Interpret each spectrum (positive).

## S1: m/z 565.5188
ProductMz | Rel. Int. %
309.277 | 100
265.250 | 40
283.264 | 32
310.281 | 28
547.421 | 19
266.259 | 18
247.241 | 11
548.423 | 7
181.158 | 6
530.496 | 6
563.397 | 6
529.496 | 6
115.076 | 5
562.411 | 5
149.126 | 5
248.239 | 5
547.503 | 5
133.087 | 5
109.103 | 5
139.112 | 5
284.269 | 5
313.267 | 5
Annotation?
Composition C36H69O4+; not identified further. Likely class: Fatty Acyls. Confidence 0.99. RT 7.8 min.
Assigned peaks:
  m/z 529.496 C36H65O2+
  m/z 309.277 C20H37O2+
  m/z 283.264 C18H35O2+
  m/z 247.241 C18H31+
  m/z 181.158 C12H21O+
  m/z 139.112 C9H15O+
  m/z 115.076 C6H11O2+

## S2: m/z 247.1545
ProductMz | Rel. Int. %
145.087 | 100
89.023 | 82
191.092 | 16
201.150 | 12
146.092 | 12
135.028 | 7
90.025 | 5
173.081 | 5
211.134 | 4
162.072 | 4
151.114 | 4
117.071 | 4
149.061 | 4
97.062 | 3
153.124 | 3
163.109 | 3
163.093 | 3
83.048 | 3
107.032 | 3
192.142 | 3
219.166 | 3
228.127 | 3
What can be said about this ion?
Ion C12H23O5+, likely [M+H]+ of C12H22O5; structure open. Confidence 0.96. RT 4.8 min.
Assigned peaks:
  m/z 211.134 C12H19O3+
  m/z 201.150 C11H21O3+
  m/z 191.092 C8H15O5+
  m/z 173.081 C8H13O4+
  m/z 145.087 C7H13O3+
  m/z 135.028 C4H7O5+
  m/z 89.023 C3H5O3+
Chance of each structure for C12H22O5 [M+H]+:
  dibutyl (s)-malate, CCCCOC(=O)CC(O)C(=O)OCCCC: 0.19
  butyl 2-(2-butoxy-2-oxoethoxy)acetate, CCCCOC(=O)COCC(=O)OCCCC: 0.06
  other: 0.75

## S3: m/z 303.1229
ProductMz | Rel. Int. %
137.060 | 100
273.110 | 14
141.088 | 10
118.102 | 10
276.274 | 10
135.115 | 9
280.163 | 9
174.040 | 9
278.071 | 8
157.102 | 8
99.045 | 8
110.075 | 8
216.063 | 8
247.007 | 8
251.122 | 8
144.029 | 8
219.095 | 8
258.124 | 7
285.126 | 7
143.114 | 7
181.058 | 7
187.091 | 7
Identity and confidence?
Composition C17H19O5+; not identified further. Confidence 0.91. RT 2.2 min.
Assigned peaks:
  m/z 157.102 C12H13+
  m/z 137.060 C8H9O2+
  m/z 99.045 C5H7O2+

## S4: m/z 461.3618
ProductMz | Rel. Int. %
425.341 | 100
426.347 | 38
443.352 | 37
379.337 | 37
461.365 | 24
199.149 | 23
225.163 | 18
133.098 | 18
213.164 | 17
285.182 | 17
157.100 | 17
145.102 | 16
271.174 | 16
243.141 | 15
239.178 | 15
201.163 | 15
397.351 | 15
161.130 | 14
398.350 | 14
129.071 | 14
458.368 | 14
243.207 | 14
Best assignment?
Tentative composition C29H49O4+. Confidence 0.81. RT 7.3 min.
Assigned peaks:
  m/z 461.365 precursor
  m/z 443.352 C29H47O3+
  m/z 425.341 C29H45O2+
  m/z 379.337 C28H43+
  m/z 239.178 C18H23+
  m/z 225.163 C17H21+
  m/z 213.164 C16H21+
  m/z 201.163 C15H21+
  m/z 199.149 C15H19+
  m/z 145.102 C11H13+
  m/z 129.071 C10H9+

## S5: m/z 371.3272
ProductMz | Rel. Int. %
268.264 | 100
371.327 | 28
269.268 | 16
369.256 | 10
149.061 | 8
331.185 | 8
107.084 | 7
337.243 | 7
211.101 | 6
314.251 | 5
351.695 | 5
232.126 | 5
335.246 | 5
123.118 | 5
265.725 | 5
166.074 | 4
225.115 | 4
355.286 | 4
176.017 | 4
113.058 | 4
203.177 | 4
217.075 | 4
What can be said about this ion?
Composition C21H43N2O3+; not identified further. Confidence 0.97. RT 5.4 min.
Assigned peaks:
  m/z 371.327 precursor
  m/z 268.264 C17H34NO+
  m/z 203.177 C10H23N2O2+
  m/z 123.118 C9H15+

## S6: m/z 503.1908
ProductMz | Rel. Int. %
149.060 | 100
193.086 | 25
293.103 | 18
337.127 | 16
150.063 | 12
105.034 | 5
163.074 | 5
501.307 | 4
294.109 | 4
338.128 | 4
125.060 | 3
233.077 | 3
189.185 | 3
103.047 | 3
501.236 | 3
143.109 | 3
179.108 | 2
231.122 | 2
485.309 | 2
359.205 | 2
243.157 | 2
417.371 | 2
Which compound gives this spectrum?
Ion C26H31O10+, likely [M+H]+ of C26H30O10; structure open. Confidence 0.95. RT 5.6 min.
Assigned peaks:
  m/z 337.127 C17H21O7+
  m/z 293.103 C15H17O6+
  m/z 193.086 C11H13O3+
  m/z 163.074 C10H11O2+
  m/z 149.060 C9H9O2+
  m/z 105.034 C7H5O+
Chance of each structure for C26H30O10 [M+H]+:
  O=C(CCC(=O)OCCOCCOC(=O)c1ccccc1)OCCOCCOC(=O)c1ccccc1 (in silico): 0.22
  other: 0.78

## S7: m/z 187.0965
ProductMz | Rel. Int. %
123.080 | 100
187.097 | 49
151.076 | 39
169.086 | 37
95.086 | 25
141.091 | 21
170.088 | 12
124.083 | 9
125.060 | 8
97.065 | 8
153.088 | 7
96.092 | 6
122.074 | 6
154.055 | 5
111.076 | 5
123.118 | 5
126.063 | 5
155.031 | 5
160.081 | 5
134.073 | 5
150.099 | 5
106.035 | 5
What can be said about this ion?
Composition C9H15O4+; not identified further. Confidence 1.00. RT 2.3 min.
Assigned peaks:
  m/z 187.097 precursor
  m/z 169.086 C9H13O3+
  m/z 151.076 C9H11O2+
  m/z 141.091 C8H13O2+
  m/z 125.060 C7H9O2+
  m/z 123.080 C8H11O+
  m/z 97.065 C6H9O+
  m/z 95.086 C7H11+

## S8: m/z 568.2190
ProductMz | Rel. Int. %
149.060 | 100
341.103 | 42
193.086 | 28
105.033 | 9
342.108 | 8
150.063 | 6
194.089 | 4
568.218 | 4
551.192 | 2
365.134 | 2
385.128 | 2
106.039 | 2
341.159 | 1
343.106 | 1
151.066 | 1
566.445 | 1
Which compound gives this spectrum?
Ion C30H34NO10+, likely [M+NH4]+ of C30H30O10; structure open. Confidence 0.98. RT 6.1 min.
Assigned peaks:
  m/z 568.218 precursor
  m/z 341.103 C19H17O6+
  m/z 193.086 C11H13O3+
  m/z 149.060 C9H9O2+
  m/z 105.033 C7H5O+
Chance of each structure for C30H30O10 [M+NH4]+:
  O=C(OCCOCCOC(=O)c1ccccc1C(=O)OCCOCCOC(=O)c1ccccc1)c1ccccc1 (in silico): 0.15
  O=C(OCCOCCOC(=O)c1ccc(C(=O)OCCOCCOC(=O)c2ccccc2)cc1)c1ccccc1 (in silico): 0.06
  other: 0.79

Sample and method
Organism or sample type: Homo sapiens
MS platform: maXis
Preparation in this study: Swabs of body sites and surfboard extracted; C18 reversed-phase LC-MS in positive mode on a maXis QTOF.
Sample: material: skin swab: Hand; method: C18 reversed phase, positive mode, maXis
Data set: Surferbiome Ireland
Keywords: surfer, american gut
